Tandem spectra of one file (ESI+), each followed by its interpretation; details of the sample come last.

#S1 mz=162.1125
99.0431|53 (C5H7O2+)
100.1136|59
101.0589|61 (C5H9O2+)
102.0907|352 (C5H12NO+)
103.0389|302 (C4H7O3+)
103.0986|59
106.0742|44
129.0613|45
129.0793|56
130.0467|52
148.8955|46
158.9711|64
160.1364|57
162.1130|1000 (C7H16NO3+ precursor)
ID: The ion is C7H16NO3+. Likely class: Organonitrogen compounds. RT 19 s.

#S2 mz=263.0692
97.0102|98 (C5H5S+)
108.0437|47 (C6H6NO+)
114.0378|205 (C5H8NS+)
116.0157|97 (C4H6NOS+)
117.0199|31
142.0322|1000 (C6H8NOS+)
143.0339|34
144.0281|72 (C5H6NO4+)
160.0414|122 (C6H10NO2S+)
162.0224|44 (C5H8NO3S+)
170.0261|58 (C7H8NO2S+)
200.0376|52 (C8H10NO3S+)
ID: C9H15N2O5S+; most likely C9H14N2O5S as [M+H]+. No structure assigned. RT 28 s.

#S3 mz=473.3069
129.1025|190
130.0867|146 (C6H12NO2+)
141.1013|137 (C7H13N2O+)
147.1124|235 (C6H15N2O2+)
155.1175|176 (C8H15N2O+)
183.1113|200 (C7H13N5O+•)
200.1380|1000
201.1417|155
228.1341|491 (C10H18N3O3+)
246.1811|323 (C11H24N3O3+)
327.2030|206 (C15H27N4O4+)
369.2485|91 (C18H33N4O4+)
456.2828|92 (C21H38N5O6+)
473.3069|319 (C21H41N6O6+ precursor)
ID: C21H41N6O6+; most likely C21H40N6O6 as [M+H]+. No structure assigned. RT 31 s.
Structure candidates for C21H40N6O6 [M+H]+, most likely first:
CC(C)CC(NC(=O)C(N)CC(N)=O)C(=O)NC(C(=O)NC(CCCCN)C(=O)O)C(C)C (in silico), p=8%
CCC(C)C(NC(=O)C(N)CC(N)=O)C(=O)NC(C(=O)NC(CCCCN)C(=O)O)C(C)C (in silico), p=6%
not listed, p=86%

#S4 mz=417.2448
115.0872|60 (C5H11N2O+)
130.0980|79 (C5H12N3O+)
137.0441|68 (C4H9O5+)
155.1152|60
156.1122|162 (C7H14N3O+)
158.0920|229 (C6H12N3O2+)
173.1278|157 (C8H17N2O2+)
175.1181|598 (C6H15N4O2+)
197.1296|116
225.1223|139 (C11H17N2O3+)
243.1308|70 (C6H19N4O6+)
271.1745|284 (C12H23N4O3+)
399.2331|128 (C17H31N6O5+)
417.2443|1000 (C17H33N6O6+ precursor)
ID: C17H33N6O6+; most likely C17H32N6O6 as [M+H]+. No structure assigned. Likely class: Polypeptides. RT 45 s.

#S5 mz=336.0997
120.0809|285
130.0623|201
130.0856|150 (C6H12NO2+)
134.0607|155 (C8H8NO+)
143.0269|516 (C5H7N2OS+)
146.0599|517 (C9H8NO+)
148.0741|688
159.0914|158 (C10H11N2+)
160.0804|229
174.0779|988 (C10H10N2O+•)
189.0309|489
190.0316|1000 (C10H8NOS+)
191.0323|150
203.0466|170
ID: C15H18N3O4S+; most likely C15H17N3O4S as [M+H]+. No structure assigned. RT 115 s.
Structure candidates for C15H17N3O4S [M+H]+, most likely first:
O=C(O)CNC(=O)C1CSC(Cc2c[nH]c3ccc(O)cc23)N1 (in silico), p=23%
not listed, p=77%

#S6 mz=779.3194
185.0881|140
199.1067|248 (C9H15N2O3+)
207.1107|151
227.1010|562
228.1015|111
235.1069|134 (C12H15N2O3+)
355.1596|137
373.1704|1000
374.1744|166
399.1493|102
407.1517|163
545.2243|86
633.2491|135
779.3137|367 (C33H47N8O14+ precursor)
ID: C33H47N8O14+; most likely C33H46N8O14 as [M+H]+. No structure assigned. RT 183 s.
Structure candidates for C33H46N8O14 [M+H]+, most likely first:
CC(NC(=O)CNC(=O)C(CCC(=O)O)NC(=O)C1CCCN1C(=O)C(CC(=O)O)NC(=O)CNC(=O)C(Cc1ccccc1)NC(=O)C(N)CO)C(=O)O (in silico), p=13%
not listed, p=87%

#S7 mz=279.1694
103.0539|290 (C8H7+)
110.0689|61
120.0811|1000
121.0820|115
137.0933|43
149.0530|45
156.1055|51
160.0753|40
161.0325|40
166.0854|112 (C9H12NO2+)
176.1009|44
197.1723|43
211.1152|41
271.1086|47
ID: C15H23N2O3+; most likely C15H22N2O3 as [M+H]+. No structure assigned. Likely class: Carboxylic acids and derivatives. RT 208 s.
Structure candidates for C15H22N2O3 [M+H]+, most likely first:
2-(pentylcarbamoylamino)-3-phenylpropanoic acid, CCCCCNC(=O)NC(Cc1ccccc1)C(=O)O, p=7%
2-(6-aminohexanoylamino)-3-phenylpropanoic acid, NCCCCCC(=O)NC(Cc1ccccc1)C(=O)O (in silico), p=5%
not listed, p=88%

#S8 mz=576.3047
110.0700|154
120.0798|196
129.1019|244
197.1259|176 (C8H15N5O+•)
201.1224|162 (C9H17N2O3+)
213.0835|158 (C4H13N4O6+)
215.1380|1000 (C10H19N2O3+)
216.1424|149
217.1375|620 (C10H21N2OS+)
225.1228|156 (C11H17N2O3+)
243.1322|765
244.1338|177
245.1292|258 (C14H17N2O2+)
374.1734|402 (C16H28N3O5S+)
ID: C25H46N5O8S+; most likely C25H45N5O8S as [M+H]+. No structure assigned. RT 233 s.

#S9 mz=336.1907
110.0711|132 (C5H8N3+)
120.0803|823
122.0664|85
130.0675|118
130.0874|79
143.1174|1000 (C7H15N2O+)
158.0950|86
166.0856|175 (C9H12NO2+)
169.0953|87
171.1134|109 (C8H15N2O2+)
177.1025|79 (C10H13N2O+)
179.0849|102 (C14H11+)
276.1197|95
321.1382|78
ID: C17H26N3O4+; most likely C17H25N3O4 as [M+H]+. No structure assigned. RT 240 s.
Structure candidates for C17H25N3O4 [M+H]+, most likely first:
Gly-Leu-Phe, CC(C)CC(NC(=O)CN)C(=O)NC(Cc1ccccc1)C(=O)O, p=30%
Val-Ala-Phe, CC(NC(=O)C(N)C(C)C)C(=O)NC(Cc1ccccc1)C(=O)O, p=24%
Leu-Gly-Phe, CC(C)CC(N)C(=O)NCC(=O)NC(Cc1ccccc1)C(=O)O, p=4%
Gly-Ile-Phe, CCC(C)C(NC(=O)CN)C(=O)NC(Cc1ccccc1)C(=O)O, p=4%
Ala-Val-Phe, CC(N)C(=O)NC(C(=O)NC(Cc1ccccc1)C(=O)O)C(C)C, p=4%
not listed, p=34%

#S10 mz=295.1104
107.0857|389 (C8H11+)
119.0851|177 (C9H11+)
134.0957|1000 (C9H12N+)
135.1010|152
145.0877|643 (C10H11N+•)
146.0965|526 (C10H12N+)
149.0416|245 (C9H9S+)
158.0968|263 (C11H12N+)
159.1019|435 (C8H15O3+)
163.9681|350
175.0562|170 (C11H11S+)
181.9778|213
192.0852|491
295.1064|250
ID: C14H19N2O3S+; most likely C14H18N2O3S as [M+H]+. No structure assigned. RT 315 s.

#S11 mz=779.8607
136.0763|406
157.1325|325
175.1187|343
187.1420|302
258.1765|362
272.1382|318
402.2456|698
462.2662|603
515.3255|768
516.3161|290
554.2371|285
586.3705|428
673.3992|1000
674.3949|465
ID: No confident match or formula. RT 349 s.

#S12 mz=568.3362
104.1076|305 (C5H14NO+)
119.0903|80
140.0712|77 (C7H10NO2+)
146.9817|221 (C2H5NaO4P+)
184.0719|1000
228.9779|78
264.0587|82 (C7H16NNaO6P+)
467.1990|89
475.2163|150
498.2295|90
508.2468|85
509.2657|640 (C25H43NaO7P+)
510.2614|100
568.3363|151 (C28H52NNaO7P+ precursor)
ID: The ion is C28H52NNaO7P+. Likely class: Glycerophospholipids. This ion alone may not settle the call. RT 530 s.

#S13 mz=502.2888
120.9679|71 (C2H2O4P+)
184.0730|76
192.9561|127
195.0025|106 (C3H9NaO6P+)
339.2899|222 (C21H39O3+)
340.2924|91
441.2369|228 (C21H39NaO6P+)
445.2649|85
457.2032|102
459.2474|1000 (C21H41NaO7P+)
460.2506|214
475.2055|123
476.2132|87
502.2861|96 (C23H46NNaO7P+ precursor)
ID: C23H46NNaO7P+; most likely C23H46NO7P as [M+Na]+. No structure assigned. RT 533 s.

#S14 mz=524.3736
104.1078|219
125.0002|68 (C2H6O4P+)
184.0747|1000 (C12H10NO+)
185.0762|73
341.3047|144 (C21H41O3+)
342.3074|33
506.3593|53 (C26H53NO6P+)
524.3720|243 (C26H55NO7P+ precursor)
ID: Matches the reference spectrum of LPC 18:0: C26H54NO7P, ion [M+H]+. RT 564 s.

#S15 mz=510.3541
56.0606|114
91.0564|111
104.1064|161
149.1292|161
155.0096|159 (C3H8O5P+)
310.9275|118
323.0739|114
331.9991|116
337.2051|171
338.3426|240 (C22H44NO+)
342.9156|122
367.2933|114
369.3339|1000 (C23H45O3+)
370.3364|221
ID: lysophosphatidylethanolamine; LPE 20:0; C25H52NO7P; [M+H]+. Branching and the place of the chain on the backbone are not determined. RT 609 s.

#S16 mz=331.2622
91.0532|429 (C7H7+)
105.0700|1000 (C8H9+)
119.0855|371 (C9H11+)
121.0992|400
131.0848|535 (C10H11+)
133.1013|578 (C10H13+)
135.1165|485 (C10H15+)
145.1000|711 (C11H13+)
147.1158|467 (C11H15+)
157.1010|336 (C12H13+)
173.1319|347 (C13H17+)
175.1475|380 (C13H19+)
203.1810|391
331.2635|707 (C22H35O2+ precursor)
ID: The ion is C22H35O2+. RT 666 s.

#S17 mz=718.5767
184.0721|1000 (C5H15NO4P+)
239.2311|94
256.2646|91
282.2772|161 (C18H36NO+)
283.2841|231
300.2873|196
318.3010|183 (C18H40NO3+)
520.5086|180 (C34H66NO2+)
538.5167|558 (C34H68NO3+)
539.5173|172
540.5221|102
542.4771|99
556.5250|410
666.4715|96
ID: Level 3: PC O-32:1 | C40H80NO7P | [M+H]+. RT 757 s.

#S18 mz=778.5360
125.0017|70
147.1252|49
159.1164|37
169.9285|37
184.0727|1000 (C5H15NO4P+)
185.0754|78
219.1602|41
262.0529|37
263.0946|37
306.1313|43
420.8795|41
488.2228|39
721.4540|37
778.5328|116 (C44H77NO8P+ precursor)
ID: Fragments are those of a phosphatidylcholine. Mass fits PC 36:6, C44H76NO8P, as [M+H]+. RT 757 s.

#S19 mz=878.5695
104.1093|85
146.9888|92
184.0735|1000 (C5H15NO4P+)
185.0734|108
186.0792|88
283.0168|133
396.2270|101
522.5388|87
564.8956|95
623.7797|95
693.4821|124 (C40H70O7P+)
696.5168|97
817.4777|89
878.5620|116
ID: PC 44:12, C52H80NO8P, [M+H]+; phosphatidylcholine by its class-specific fragments. Sum composition; the individual chains are not resolved. RT 770 s.

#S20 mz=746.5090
120.9660|251
146.9811|264 (C2H5NaO4P+)
164.0114|264
184.0733|1000
203.1699|228
279.2752|195
361.2735|408 (C23H37O3+)
385.2713|737
387.2917|247 (C28H37N+•)
463.2235|234 (C23H37NaO6P+)
605.4787|188
609.5126|257
703.4645|257 (C39H69NaO7P+)
746.5097|274 (C41H74NNaO7P+ precursor)
ID: The ion is C41H74NNaO7P+. Likely class: Glycerophospholipids. This ion alone may not settle the call. RT 805 s.

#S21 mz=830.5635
146.9813|619 (C2H5NaO4P+)
184.0725|749
339.2844|85 (C19H40NaO3+)
625.5174|179
626.5205|86
645.4803|157
646.4902|96 (C37H70NNaO4P+)
647.4972|752
648.5015|375
771.4904|522 (C43H73NaO8P+)
772.4900|368 (C42H72NNaO8P+)
773.5016|155
828.5400|93
830.5635|1000 (C46H82NNaO8P+ precursor)
ID: The ion is C46H82NNaO8P+. RT 806 s.

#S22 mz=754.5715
105.0680|207
146.9788|143
184.0729|1000 (C5H15NO4P+)
203.1781|218 (C15H23+)
307.2975|237 (C21H39O+)
330.2749|173
361.2712|578 (C23H37O3+)
362.2747|134
389.3040|146 (C25H41O3+)
392.2920|219
573.4789|255
611.5421|160 (C41H71O3+)
613.5540|614 (C41H73O3+)
614.5566|433
ID: The ion is C43H81NO7P+. Likely class: Glycerophospholipids. RT 834 s.

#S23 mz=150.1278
94.0669|62
96.0676|81
104.0486|75
105.0783|60
110.0823|63
110.0985|71
111.0926|65
120.0808|70
121.0793|82
134.0981|263
135.1044|1000 (C9H13N+•)
136.1061|188
148.0867|76
150.1263|267 (C10H16N+ precursor)
ID: The ion is C10H16N+. RT 975 s.

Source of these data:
Species: Mus musculus
Instrument: maXis
Study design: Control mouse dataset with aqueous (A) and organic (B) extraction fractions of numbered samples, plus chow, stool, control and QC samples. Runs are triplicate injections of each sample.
Preparation in this study: Aqueous and organic extraction fractions; LC-MS on a Bruker maXis QTOF.
Run details: extract: aqueous
Project: Mouse dataset
